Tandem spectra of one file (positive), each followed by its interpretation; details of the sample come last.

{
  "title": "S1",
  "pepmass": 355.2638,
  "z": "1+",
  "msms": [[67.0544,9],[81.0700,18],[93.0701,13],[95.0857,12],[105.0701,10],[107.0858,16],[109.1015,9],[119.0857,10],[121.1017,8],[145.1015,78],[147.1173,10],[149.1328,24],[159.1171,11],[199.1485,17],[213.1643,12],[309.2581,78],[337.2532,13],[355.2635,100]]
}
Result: Ion formula C24H35O2+; adduct and structure open. Likely class: Steroids and steroid derivatives. Possibly formed in the source. Confidence 1.00. RT = 385 s.
Assigned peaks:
67.0544 = C5H7+
81.0700 = C6H9+
93.0701 = C7H9+
95.0857 = C7H11+
105.0701 = C8H9+
107.0858 = C8H11+
109.1015 = C8H13+
119.0857 = C9H11+
145.1015 = C11H13+
147.1173 = C11H15+
149.1328 = C11H17+
159.1171 = C12H15+
199.1485 = C15H19+
213.1643 = C16H21+
309.2581 = C23H33+ loss of CH2O2
337.2532 = C24H33O+ loss of H2O
355.2635 = C24H35O2+ precursor

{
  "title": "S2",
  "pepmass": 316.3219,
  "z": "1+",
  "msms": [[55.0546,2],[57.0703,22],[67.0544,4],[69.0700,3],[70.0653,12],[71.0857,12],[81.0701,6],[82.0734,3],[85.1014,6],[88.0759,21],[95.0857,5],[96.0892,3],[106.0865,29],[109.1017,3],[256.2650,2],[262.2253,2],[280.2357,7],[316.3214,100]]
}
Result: Ion formula C19H42NO2+; adduct and structure open. Confidence 1.00. RT = 382 s.
Assigned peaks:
55.0546 = C4H7+
57.0703 = C4H9+
67.0544 = C5H7+
69.0700 = C5H9+
71.0857 = C5H11+
81.0701 = C6H9+
85.1014 = C6H13+
95.0857 = C7H11+
109.1017 = C8H13+
256.2650 = C16H34NO+ loss of C3H8O
316.3214 = C19H42NO2+ precursor

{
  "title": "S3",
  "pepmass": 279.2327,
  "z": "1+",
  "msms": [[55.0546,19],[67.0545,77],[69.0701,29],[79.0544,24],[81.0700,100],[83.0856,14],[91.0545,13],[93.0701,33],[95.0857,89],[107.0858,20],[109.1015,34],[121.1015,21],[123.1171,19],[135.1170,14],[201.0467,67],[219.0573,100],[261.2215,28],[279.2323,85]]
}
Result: Ion formula C18H31O2+; adduct and structure open. Possibly formed in the source. Confidence 1.00. RT = 374 s.
Assigned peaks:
55.0546 = C4H7+
67.0545 = C5H7+
69.0701 = C5H9+
79.0544 = C6H7+
81.0700 = C6H9+
83.0856 = C6H11+
91.0545 = C7H7+
93.0701 = C7H9+
95.0857 = C7H11+
107.0858 = C8H11+
109.1015 = C8H13+
123.1171 = C9H15+
135.1170 = C10H15+
261.2215 = C18H29O+ loss of H2O
279.2323 = C18H31O2+ precursor

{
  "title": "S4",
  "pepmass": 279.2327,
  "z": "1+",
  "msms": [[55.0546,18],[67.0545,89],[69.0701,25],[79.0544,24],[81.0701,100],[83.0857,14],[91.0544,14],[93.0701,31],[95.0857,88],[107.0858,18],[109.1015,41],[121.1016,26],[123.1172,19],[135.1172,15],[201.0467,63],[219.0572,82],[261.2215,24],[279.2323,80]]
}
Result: Ion formula C18H31O2+; adduct and structure open. Confidence 1.00. RT = 382 s.
Assigned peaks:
55.0546 = C4H7+
67.0545 = C5H7+
69.0701 = C5H9+
79.0544 = C6H7+
81.0701 = C6H9+
83.0857 = C6H11+
91.0544 = C7H7+
93.0701 = C7H9+
95.0857 = C7H11+
107.0858 = C8H11+
109.1015 = C8H13+
123.1172 = C9H15+
135.1172 = C10H15+
261.2215 = C18H29O+ loss of H2O
279.2323 = C18H31O2+ precursor

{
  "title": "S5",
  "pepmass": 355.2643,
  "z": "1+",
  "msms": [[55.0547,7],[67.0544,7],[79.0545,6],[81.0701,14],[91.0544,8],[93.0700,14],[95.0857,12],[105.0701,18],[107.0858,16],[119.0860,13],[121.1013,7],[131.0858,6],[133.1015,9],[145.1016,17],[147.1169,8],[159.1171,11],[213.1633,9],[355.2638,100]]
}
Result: Ion formula C24H35O2+; adduct and structure open. Likely class: Steroids and steroid derivatives. Possibly formed in the source. Confidence 1.00. RT = 381 s.
Assigned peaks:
55.0547 = C4H7+
67.0544 = C5H7+
79.0545 = C6H7+
81.0701 = C6H9+
91.0544 = C7H7+
93.0700 = C7H9+
95.0857 = C7H11+
105.0701 = C8H9+
107.0858 = C8H11+
119.0860 = C9H11+
131.0858 = C10H11+
133.1015 = C10H13+
145.1016 = C11H13+
147.1169 = C11H15+
159.1171 = C12H15+
213.1633 = C16H21+
355.2638 = C24H35O2+ precursor

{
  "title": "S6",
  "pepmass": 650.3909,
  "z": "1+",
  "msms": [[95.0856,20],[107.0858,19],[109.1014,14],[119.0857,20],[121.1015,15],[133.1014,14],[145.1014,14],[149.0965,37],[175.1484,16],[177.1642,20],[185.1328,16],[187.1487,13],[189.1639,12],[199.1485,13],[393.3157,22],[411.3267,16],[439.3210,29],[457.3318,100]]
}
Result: Likely formula C35H52O10 ([M+NH4]+, ion C35H56NO10+). Confidence 0.94. RT = 377 s.
Assigned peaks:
95.0856 = C7H11+
107.0858 = C8H11+
109.1014 = C8H13+
119.0857 = C9H11+
133.1014 = C10H13+
145.1014 = C11H13+
149.0965 = C10H13O+
175.1484 = C13H19+
177.1642 = C13H21+
185.1328 = C14H17+
187.1487 = C14H19+
189.1639 = C14H21+
199.1485 = C15H19+
393.3157 = C28H41O+
411.3267 = C28H43O2+
439.3210 = C29H43O3+
457.3318 = C29H45O4+

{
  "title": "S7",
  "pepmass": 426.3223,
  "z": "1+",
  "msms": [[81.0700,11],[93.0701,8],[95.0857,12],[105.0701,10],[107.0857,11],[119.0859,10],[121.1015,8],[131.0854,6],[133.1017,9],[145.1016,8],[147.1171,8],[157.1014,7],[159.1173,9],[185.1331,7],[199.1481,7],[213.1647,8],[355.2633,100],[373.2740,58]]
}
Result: Putatively cholic acid (C24H40O5, [M+NH4]+): CC(CCC(=O)O)C1CCC2C3C(O)CC4CC(O)CCC4(C)C3CC(O)C12C. Compound class: Steroids and steroid derivatives. RT = 388 s.
Assigned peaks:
81.0700 = C6H9+
93.0701 = C7H9+
95.0857 = C7H11+
105.0701 = C8H9+
107.0857 = C8H11+
119.0859 = C9H11+
131.0854 = C10H11+
133.1017 = C10H13+
145.1016 = C11H13+
147.1171 = C11H15+
157.1014 = C12H13+
159.1173 = C12H15+
185.1331 = C14H17+
199.1481 = C15H19+
213.1647 = C16H21+
355.2633 = C24H35O2+ loss of H9NO3
373.2740 = C24H37O3+ loss of 2 H2O + NH3

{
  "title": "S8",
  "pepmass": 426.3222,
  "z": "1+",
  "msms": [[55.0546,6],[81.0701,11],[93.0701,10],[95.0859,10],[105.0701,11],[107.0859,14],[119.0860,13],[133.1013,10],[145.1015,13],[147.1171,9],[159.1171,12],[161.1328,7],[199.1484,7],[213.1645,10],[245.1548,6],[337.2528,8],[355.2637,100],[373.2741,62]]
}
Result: Putatively cholic acid (C24H40O5, [M+NH4]+): CC(CCC(=O)O)C1CCC2C3C(O)CC4CC(O)CCC4(C)C3CC(O)C12C. Class: Lipids and lipid-like molecules > Steroids and steroid derivatives. RT = 380 s.
Assigned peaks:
55.0546 = C4H7+
81.0701 = C6H9+
93.0701 = C7H9+
95.0859 = C7H11+
105.0701 = C8H9+
107.0859 = C8H11+
119.0860 = C9H11+
133.1013 = C10H13+
145.1015 = C11H13+
147.1171 = C11H15+
159.1171 = C12H15+
161.1328 = C12H17+
199.1484 = C15H19+
213.1645 = C16H21+
337.2528 = C24H33O+ loss of H11NO4
355.2637 = C24H35O2+ loss of H9NO3
373.2741 = C24H37O3+ loss of 2 H2O + NH3

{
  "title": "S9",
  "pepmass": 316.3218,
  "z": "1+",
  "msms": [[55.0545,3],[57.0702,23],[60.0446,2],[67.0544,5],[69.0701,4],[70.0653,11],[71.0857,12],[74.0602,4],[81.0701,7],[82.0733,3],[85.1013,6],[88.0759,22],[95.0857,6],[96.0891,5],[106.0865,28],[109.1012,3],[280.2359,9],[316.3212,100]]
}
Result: Ion formula C19H42NO2+; adduct and structure open. Confidence 1.00. RT = 386 s.
Assigned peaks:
55.0545 = C4H7+
57.0702 = C4H9+
67.0544 = C5H7+
69.0701 = C5H9+
71.0857 = C5H11+
81.0701 = C6H9+
85.1013 = C6H13+
95.0857 = C7H11+
109.1012 = C8H13+
316.3212 = C19H42NO2+ precursor

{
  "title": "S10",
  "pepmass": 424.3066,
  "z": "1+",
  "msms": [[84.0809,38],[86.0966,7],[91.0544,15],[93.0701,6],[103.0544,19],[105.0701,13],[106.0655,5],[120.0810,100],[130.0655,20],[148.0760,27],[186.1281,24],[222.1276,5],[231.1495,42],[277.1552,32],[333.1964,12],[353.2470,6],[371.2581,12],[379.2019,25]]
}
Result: Ion formula C24H42NO5+; adduct and structure open. Confidence 0.99. RT = 375 s.
Assigned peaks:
91.0544 = C7H7+
93.0701 = C7H9+
103.0544 = C8H7+
105.0701 = C8H9+
186.1281 = C13H16N+
222.1276 = C16H16N+
353.2470 = C24H33O2+ loss of H9NO3
371.2581 = C24H35O3+ loss of 2 H2O + NH3

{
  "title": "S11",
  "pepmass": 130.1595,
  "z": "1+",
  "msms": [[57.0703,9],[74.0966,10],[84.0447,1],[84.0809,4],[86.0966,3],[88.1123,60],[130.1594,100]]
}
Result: Ion formula C8H20N+; adduct and structure open. Likely class: Organonitrogen compounds. Confidence 1.00. RT = 379 s.
Assigned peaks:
57.0703 = C4H9+ loss of C4H11N
74.0966 = C4H12N+ loss of C4H8
86.0966 = C5H12N+ loss of C3H8
88.1123 = C5H14N+ loss of C3H6
130.1594 = C8H20N+ precursor

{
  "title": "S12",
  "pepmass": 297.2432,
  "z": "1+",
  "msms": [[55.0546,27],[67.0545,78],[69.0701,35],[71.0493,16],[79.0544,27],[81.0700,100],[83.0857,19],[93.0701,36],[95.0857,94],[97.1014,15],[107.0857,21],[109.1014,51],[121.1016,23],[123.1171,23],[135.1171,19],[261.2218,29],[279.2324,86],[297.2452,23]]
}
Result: Ion formula C18H33O3+; adduct and structure open. Confidence 1.00. RT = 385 s.
Assigned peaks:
55.0546 = C4H7+
67.0545 = C5H7+
69.0701 = C5H9+
71.0493 = C4H7O+
79.0544 = C6H7+
81.0700 = C6H9+
83.0857 = C6H11+
93.0701 = C7H9+
95.0857 = C7H11+
97.1014 = C7H13+
107.0857 = C8H11+
109.1014 = C8H13+
123.1171 = C9H15+
135.1171 = C10H15+
261.2218 = C18H29O+ loss of 2 H2O
279.2324 = C18H31O2+ loss of H2O
297.2452 = C18H33O3+ precursor

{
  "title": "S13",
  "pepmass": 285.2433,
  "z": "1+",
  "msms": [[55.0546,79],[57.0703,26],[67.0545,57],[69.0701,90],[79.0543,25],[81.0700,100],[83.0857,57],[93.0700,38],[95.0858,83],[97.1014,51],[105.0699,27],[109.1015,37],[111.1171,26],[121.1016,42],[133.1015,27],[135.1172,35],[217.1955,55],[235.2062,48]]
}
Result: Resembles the [M+H]+ spectrum of Methyl 12-hydroxyoctadecanoate (CCCCCCC(O)CCCCCCCCCCC(=O)OC, m/z 315.2894); the precursor differs by -C2H6. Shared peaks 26, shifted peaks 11. Likely C17H32O3, observed as [M+H]+. The scaffold is a hypothesis. RT = 382 s.
Assigned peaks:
55.0546 = C4H7+
57.0703 = C4H9+
67.0545 = C5H7+
69.0701 = C5H9+
79.0543 = C6H7+
81.0700 = C6H9+
83.0857 = C6H11+
93.0700 = C7H9+
95.0858 = C7H11+
97.1014 = C7H13+
105.0699 = C8H9+
109.1015 = C8H13+
111.1171 = C8H15+
133.1015 = C10H13+
135.1172 = C10H15+
217.1955 = C16H25+ loss of CH8O3
235.2062 = C16H27O+ loss of CH6O2

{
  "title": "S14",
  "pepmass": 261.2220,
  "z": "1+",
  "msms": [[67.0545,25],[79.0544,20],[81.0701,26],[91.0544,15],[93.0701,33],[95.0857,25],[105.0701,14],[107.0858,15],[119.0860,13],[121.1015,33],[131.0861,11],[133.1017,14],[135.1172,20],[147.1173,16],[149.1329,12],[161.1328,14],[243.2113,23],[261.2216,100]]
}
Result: Ion formula C18H29O+; adduct and structure open. Confidence 1.00. RT = 379 s.
Assigned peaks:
67.0545 = C5H7+
79.0544 = C6H7+
81.0701 = C6H9+
91.0544 = C7H7+
93.0701 = C7H9+
95.0857 = C7H11+
105.0701 = C8H9+
107.0858 = C8H11+
119.0860 = C9H11+
131.0861 = C10H11+
133.1017 = C10H13+
135.1172 = C10H15+
147.1173 = C11H15+
149.1329 = C11H17+
161.1328 = C12H17+
243.2113 = C18H27+ loss of H2O
261.2216 = C18H29O+ precursor

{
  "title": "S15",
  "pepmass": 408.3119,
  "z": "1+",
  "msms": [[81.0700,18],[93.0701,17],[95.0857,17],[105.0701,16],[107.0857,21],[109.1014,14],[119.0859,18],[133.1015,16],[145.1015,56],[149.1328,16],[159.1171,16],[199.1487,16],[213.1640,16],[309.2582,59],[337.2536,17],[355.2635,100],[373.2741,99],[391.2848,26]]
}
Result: Putatively 12-Ketolithocholic acid (C24H38O4, [M+NH4]+): CC(CCC(=O)O)C1CCC2C3CCC4CC(O)CCC4(C)C3CC(=O)C12C. Class: Lipids and lipid-like molecules > Steroids and steroid derivatives. RT = 383 s.
Assigned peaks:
81.0700 = C6H9+
93.0701 = C7H9+
95.0857 = C7H11+
105.0701 = C8H9+
107.0857 = C8H11+
109.1014 = C8H13+
119.0859 = C9H11+
133.1015 = C10H13+
145.1015 = C11H13+
149.1328 = C11H17+
159.1171 = C12H15+
199.1487 = C15H19+
213.1640 = C16H21+
309.2582 = C23H33+ loss of CH9NO4
337.2536 = C24H33O+ loss of H9NO3
355.2635 = C24H35O2+ loss of 2 H2O + NH3
373.2741 = C24H37O3+ loss of H2O + NH3
391.2848 = C24H39O4+ loss of NH3

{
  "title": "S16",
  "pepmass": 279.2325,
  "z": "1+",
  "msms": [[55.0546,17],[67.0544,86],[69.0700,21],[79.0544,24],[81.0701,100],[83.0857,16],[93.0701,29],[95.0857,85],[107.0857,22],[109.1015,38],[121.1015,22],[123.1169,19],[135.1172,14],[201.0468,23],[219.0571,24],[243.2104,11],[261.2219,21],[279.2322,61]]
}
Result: Ion formula C18H31O2+; adduct and structure open. Likely class: Fatty Acyls. Possibly formed in the source. Confidence 1.00. RT = 378 s.
Assigned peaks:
55.0546 = C4H7+
67.0544 = C5H7+
69.0700 = C5H9+
79.0544 = C6H7+
81.0701 = C6H9+
83.0857 = C6H11+
93.0701 = C7H9+
95.0857 = C7H11+
107.0857 = C8H11+
109.1015 = C8H13+
123.1169 = C9H15+
135.1172 = C10H15+
243.2104 = C18H27+ loss of 2 H2O
261.2219 = C18H29O+ loss of H2O
279.2322 = C18H31O2+ precursor

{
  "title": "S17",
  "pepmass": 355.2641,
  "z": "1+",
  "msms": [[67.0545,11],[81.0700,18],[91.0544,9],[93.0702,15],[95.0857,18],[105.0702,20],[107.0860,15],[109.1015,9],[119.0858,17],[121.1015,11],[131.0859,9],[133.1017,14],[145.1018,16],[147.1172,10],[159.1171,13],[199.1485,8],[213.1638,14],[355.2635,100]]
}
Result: Ion formula C24H35O2+; adduct and structure open. Likely class: Steroids and steroid derivatives. Possibly formed in the source. Confidence 1.00. RT = 377 s.
Assigned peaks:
67.0545 = C5H7+
81.0700 = C6H9+
91.0544 = C7H7+
93.0702 = C7H9+
95.0857 = C7H11+
105.0702 = C8H9+
107.0860 = C8H11+
109.1015 = C8H13+
119.0858 = C9H11+
131.0859 = C10H11+
133.1017 = C10H13+
145.1018 = C11H13+
147.1172 = C11H15+
159.1171 = C12H15+
199.1485 = C15H19+
213.1638 = C16H21+
355.2635 = C24H35O2+ precursor

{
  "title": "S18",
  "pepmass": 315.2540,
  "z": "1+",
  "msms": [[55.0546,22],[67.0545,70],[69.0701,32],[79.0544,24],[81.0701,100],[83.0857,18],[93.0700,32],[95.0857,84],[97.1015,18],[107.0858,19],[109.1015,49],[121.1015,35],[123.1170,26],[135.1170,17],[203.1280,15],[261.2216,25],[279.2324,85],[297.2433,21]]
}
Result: Ion formula C18H35O4+; adduct and structure open. Likely class: Fatty Acyls. Confidence 1.00. RT = 389 s.
Assigned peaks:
55.0546 = C4H7+
67.0545 = C5H7+
69.0701 = C5H9+
79.0544 = C6H7+
81.0701 = C6H9+
83.0857 = C6H11+
93.0700 = C7H9+
95.0857 = C7H11+
97.1015 = C7H13+
107.0858 = C8H11+
109.1015 = C8H13+
123.1170 = C9H15+
135.1170 = C10H15+
203.1280 = C10H19O4+
261.2216 = C18H29O+ loss of 3 H2O
279.2324 = C18H31O2+ loss of 2 H2O
297.2433 = C18H33O3+ loss of H2O

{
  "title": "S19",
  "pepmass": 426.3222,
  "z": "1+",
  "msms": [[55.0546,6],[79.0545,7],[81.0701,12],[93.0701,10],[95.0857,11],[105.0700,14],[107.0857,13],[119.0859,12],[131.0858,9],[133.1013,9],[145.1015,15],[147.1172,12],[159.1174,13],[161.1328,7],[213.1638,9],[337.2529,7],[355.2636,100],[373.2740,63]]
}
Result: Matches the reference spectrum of cholic acid. Formula C24H40O5, ion [M+NH4]+, structure OC1CC2CC(O)CCC2(C)C2CC(O)C3(C)C(C(C)CCC(=O)O)CCC3C12. (Steroids and steroid derivatives). RT = 384 s.
Assigned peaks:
55.0546 = C4H7+
79.0545 = C6H7+
81.0701 = C6H9+
93.0701 = C7H9+
95.0857 = C7H11+
105.0700 = C8H9+
107.0857 = C8H11+
119.0859 = C9H11+
131.0858 = C10H11+
133.1013 = C10H13+
145.1015 = C11H13+
147.1172 = C11H15+
159.1174 = C12H15+
161.1328 = C12H17+
213.1638 = C16H21+
337.2529 = C24H33O+ loss of H11NO4
355.2636 = C24H35O2+ loss of H9NO3
373.2740 = C24H37O3+ loss of 2 H2O + NH3

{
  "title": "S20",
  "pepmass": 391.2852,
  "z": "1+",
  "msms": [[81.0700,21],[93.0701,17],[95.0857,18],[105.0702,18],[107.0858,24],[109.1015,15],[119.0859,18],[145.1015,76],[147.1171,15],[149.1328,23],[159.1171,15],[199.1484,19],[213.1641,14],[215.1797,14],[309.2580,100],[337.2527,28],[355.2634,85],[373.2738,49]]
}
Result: Neutral formula C24H38O4 ([M+H]+); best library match 12-Ketolithocholic acid, SMILES C1(C(C)CCC(=O)O)CCC2C3CCC4CC(O)CCC4(C)C3CC(=O)C12C. Class: Steroids and steroid derivatives. May be an in-source fragment of S15. RT = 382 s.
Assigned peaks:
81.0700 = C6H9+
93.0701 = C7H9+
95.0857 = C7H11+
105.0702 = C8H9+
107.0858 = C8H11+
109.1015 = C8H13+
119.0859 = C9H11+
145.1015 = C11H13+
147.1171 = C11H15+
149.1328 = C11H17+
159.1171 = C12H15+
199.1484 = C15H19+
213.1641 = C16H21+
215.1797 = C16H23+
309.2580 = C23H33+ loss of CH6O4
337.2527 = C24H33O+ loss of 3 H2O
355.2634 = C24H35O2+ loss of 2 H2O
373.2738 = C24H37O3+ loss of H2O

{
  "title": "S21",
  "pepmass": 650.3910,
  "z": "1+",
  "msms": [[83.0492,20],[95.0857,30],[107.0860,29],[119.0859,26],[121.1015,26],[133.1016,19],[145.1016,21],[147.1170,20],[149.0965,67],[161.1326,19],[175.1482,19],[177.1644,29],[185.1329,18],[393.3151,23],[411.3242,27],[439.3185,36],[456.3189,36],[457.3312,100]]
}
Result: Ion formula C35H56NO10+; adduct and structure open. Confidence 0.94. RT = 381 s.
Assigned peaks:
83.0492 = C5H7O+
95.0857 = C7H11+
107.0860 = C8H11+
119.0859 = C9H11+
133.1016 = C10H13+
145.1016 = C11H13+
147.1170 = C11H15+
149.0965 = C10H13O+
161.1326 = C12H17+
175.1482 = C13H19+
177.1644 = C13H21+
185.1329 = C14H17+
393.3151 = C28H41O+
456.3189 = C21H46NO9+
457.3312 = C29H45O4+

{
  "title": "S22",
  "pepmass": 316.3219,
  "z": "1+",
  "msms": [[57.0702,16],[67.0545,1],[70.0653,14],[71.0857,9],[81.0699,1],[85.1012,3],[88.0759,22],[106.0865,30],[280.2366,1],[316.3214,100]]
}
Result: Ion formula C19H42NO2+; adduct and structure open. Confidence 1.00. RT = 389 s.
Assigned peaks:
57.0702 = C4H9+
71.0857 = C5H11+
85.1012 = C6H13+
316.3214 = C19H42NO2+ precursor

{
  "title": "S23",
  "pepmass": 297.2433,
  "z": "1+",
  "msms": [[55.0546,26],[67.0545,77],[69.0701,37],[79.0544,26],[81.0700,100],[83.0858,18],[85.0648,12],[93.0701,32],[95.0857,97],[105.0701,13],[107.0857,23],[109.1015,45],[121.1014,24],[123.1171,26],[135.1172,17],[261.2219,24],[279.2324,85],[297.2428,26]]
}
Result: Ion formula C18H33O3+; adduct and structure open. Confidence 1.00. RT = 382 s.
Assigned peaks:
55.0546 = C4H7+
67.0545 = C5H7+
69.0701 = C5H9+
79.0544 = C6H7+
81.0700 = C6H9+
83.0858 = C6H11+
85.0648 = C5H9O+
93.0701 = C7H9+
95.0857 = C7H11+
105.0701 = C8H9+
107.0857 = C8H11+
109.1015 = C8H13+
123.1171 = C9H15+
135.1172 = C10H15+
261.2219 = C18H29O+ loss of 2 H2O
279.2324 = C18H31O2+ loss of H2O
297.2428 = C18H33O3+ precursor

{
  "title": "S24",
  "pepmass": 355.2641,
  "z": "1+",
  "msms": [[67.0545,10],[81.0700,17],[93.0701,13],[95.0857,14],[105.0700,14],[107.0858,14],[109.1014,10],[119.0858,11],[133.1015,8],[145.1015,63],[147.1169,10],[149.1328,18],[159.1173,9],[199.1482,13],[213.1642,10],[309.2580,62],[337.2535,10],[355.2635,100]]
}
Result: Ion formula C24H35O2+; adduct and structure open. Likely class: Steroids and steroid derivatives. Possibly formed in the source. Confidence 1.00. RT = 388 s.
Assigned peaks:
67.0545 = C5H7+
81.0700 = C6H9+
93.0701 = C7H9+
95.0857 = C7H11+
105.0700 = C8H9+
107.0858 = C8H11+
109.1014 = C8H13+
119.0858 = C9H11+
133.1015 = C10H13+
145.1015 = C11H13+
147.1169 = C11H15+
149.1328 = C11H17+
159.1173 = C12H15+
199.1482 = C15H19+
213.1642 = C16H21+
309.2580 = C23H33+ loss of CH2O2
337.2535 = C24H33O+ loss of H2O
355.2635 = C24H35O2+ precursor

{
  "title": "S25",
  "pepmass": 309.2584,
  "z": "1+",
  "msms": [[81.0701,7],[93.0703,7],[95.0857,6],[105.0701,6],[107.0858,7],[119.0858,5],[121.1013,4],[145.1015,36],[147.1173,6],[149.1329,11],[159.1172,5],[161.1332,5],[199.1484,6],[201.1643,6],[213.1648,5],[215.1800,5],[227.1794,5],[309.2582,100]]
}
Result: Ion formula C23H33+; adduct and structure open. Possibly formed in the source. Confidence 0.96. RT = 384 s.
Assigned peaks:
81.0701 = C6H9+
93.0703 = C7H9+
95.0857 = C7H11+
105.0701 = C8H9+
107.0858 = C8H11+
119.0858 = C9H11+
145.1015 = C11H13+
147.1173 = C11H15+
149.1329 = C11H17+
159.1172 = C12H15+
161.1332 = C12H17+
199.1484 = C15H19+
201.1643 = C15H21+
213.1648 = C16H21+ loss of C7H12
215.1800 = C16H23+ loss of C7H10
227.1794 = C17H23+ loss of C6H10
309.2582 = C23H33+ precursor

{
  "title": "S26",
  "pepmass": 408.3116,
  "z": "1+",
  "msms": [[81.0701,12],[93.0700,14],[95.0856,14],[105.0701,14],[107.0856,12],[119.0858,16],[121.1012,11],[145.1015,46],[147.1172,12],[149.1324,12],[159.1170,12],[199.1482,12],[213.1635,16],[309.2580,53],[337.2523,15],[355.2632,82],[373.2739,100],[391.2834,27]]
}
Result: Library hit: 12-Ketolithocholic acid; C24H38O4; [M+NH4]+; CC(CCC(=O)O)C1CCC2C3CCC4CC(O)CCC4(C)C3CC(=O)C12C. (Steroids and steroid derivatives). RT = 386 s.
Assigned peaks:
81.0701 = C6H9+
93.0700 = C7H9+
95.0856 = C7H11+
105.0701 = C8H9+
107.0856 = C8H11+
119.0858 = C9H11+
145.1015 = C11H13+
147.1172 = C11H15+
149.1324 = C11H17+
159.1170 = C12H15+
199.1482 = C15H19+
213.1635 = C16H21+
309.2580 = C23H33+ loss of CH9NO4
337.2523 = C24H33O+ loss of H9NO3
355.2632 = C24H35O2+ loss of 2 H2O + NH3
373.2739 = C24H37O3+ loss of H2O + NH3
391.2834 = C24H39O4+ loss of NH3

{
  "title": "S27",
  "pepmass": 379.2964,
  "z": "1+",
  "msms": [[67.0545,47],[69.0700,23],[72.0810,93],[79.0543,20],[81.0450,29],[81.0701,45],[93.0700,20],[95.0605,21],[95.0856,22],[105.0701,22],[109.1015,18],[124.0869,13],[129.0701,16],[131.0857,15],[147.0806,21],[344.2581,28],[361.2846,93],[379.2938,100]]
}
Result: Likely formula C22H38N2O3 ([M+H]+, ion C22H39N2O3+). Confidence 0.70. RT = 375 s.
Assigned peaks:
67.0545 = C5H7+
69.0700 = C5H9+
72.0810 = C4H10N+
79.0543 = C6H7+
81.0450 = C4H5N2+
81.0701 = C6H9+
93.0700 = C7H9+
95.0605 = C5H7N2+
95.0856 = C7H11+
105.0701 = C8H9+
109.1015 = C8H13+
129.0701 = C10H9+
131.0857 = C10H11+
147.0806 = C10H11O+
344.2581 = C22H34NO2+ loss of H2O + NH3
361.2846 = C22H37N2O2+ loss of H2O
379.2938 = C22H39N2O3+ precursor

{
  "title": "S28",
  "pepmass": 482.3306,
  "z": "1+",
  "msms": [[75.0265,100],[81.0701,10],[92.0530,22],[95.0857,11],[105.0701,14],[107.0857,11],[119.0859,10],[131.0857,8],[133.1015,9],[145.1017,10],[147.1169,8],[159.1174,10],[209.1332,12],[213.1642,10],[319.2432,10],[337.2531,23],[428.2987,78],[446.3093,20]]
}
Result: Likely formula C27H47NO4S ([M+H]+, ion C27H48NO4S+). Likely class: Steroids and steroid derivatives. Confidence 0.98. RT = 375 s.
Assigned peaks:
75.0265 = C3H7S+
81.0701 = C6H9+
92.0530 = C3H10NS+
95.0857 = C7H11+
105.0701 = C8H9+
107.0857 = C8H11+
119.0859 = C9H11+
131.0857 = C10H11+
133.1015 = C10H13+
145.1017 = C11H13+
147.1169 = C11H15+
159.1174 = C12H15+
209.1332 = C16H17+
213.1642 = C16H21+
319.2432 = C24H31+
337.2531 = C24H33O+
428.2987 = C27H42NOS+ loss of 3 H2O
446.3093 = C27H44NO2S+ loss of 2 H2O
Chance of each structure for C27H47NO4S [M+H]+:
CSCCNC(=O)CCC(C)C1CCC2C3C(O)CC4CC(O)CCC4(C)C3CC(O)C12C, p=0.45
CSCCNC(=O)CCC(C)C1CCC2C3C(O)C(O)C4CC(O)CCC4(C)C3CCC12C, p=0.14
CSCCNC(=O)CCC(C)C1C(O)CC2C3C(O)CC4CC(O)CCC4(C)C3CCC21C (in silico), p=0.03
other, p=0.38

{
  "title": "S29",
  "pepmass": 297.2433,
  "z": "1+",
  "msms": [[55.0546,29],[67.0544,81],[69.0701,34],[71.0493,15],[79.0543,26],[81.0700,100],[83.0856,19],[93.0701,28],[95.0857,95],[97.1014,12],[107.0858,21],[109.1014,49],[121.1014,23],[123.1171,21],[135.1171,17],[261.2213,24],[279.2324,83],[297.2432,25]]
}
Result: Ion formula C18H33O3+; adduct and structure open. Confidence 1.00. RT = 389 s.
Assigned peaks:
55.0546 = C4H7+
67.0544 = C5H7+
69.0701 = C5H9+
71.0493 = C4H7O+
79.0543 = C6H7+
81.0700 = C6H9+
83.0856 = C6H11+
93.0701 = C7H9+
95.0857 = C7H11+
97.1014 = C7H13+
107.0858 = C8H11+
109.1014 = C8H13+
123.1171 = C9H15+
135.1171 = C10H15+
261.2213 = C18H29O+ loss of 2 H2O
279.2324 = C18H31O2+ loss of H2O
297.2432 = C18H33O3+ precursor

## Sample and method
Source: Mus musculus
MS platform: Q Exactive
Study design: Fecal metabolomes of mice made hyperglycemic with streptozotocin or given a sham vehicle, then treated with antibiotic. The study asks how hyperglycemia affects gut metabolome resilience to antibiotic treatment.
Material: feces
Method: Q Exactive
Strain: C57BL/6J
Title: Hyperglycemic Gut Antibiotic Resilience
Repository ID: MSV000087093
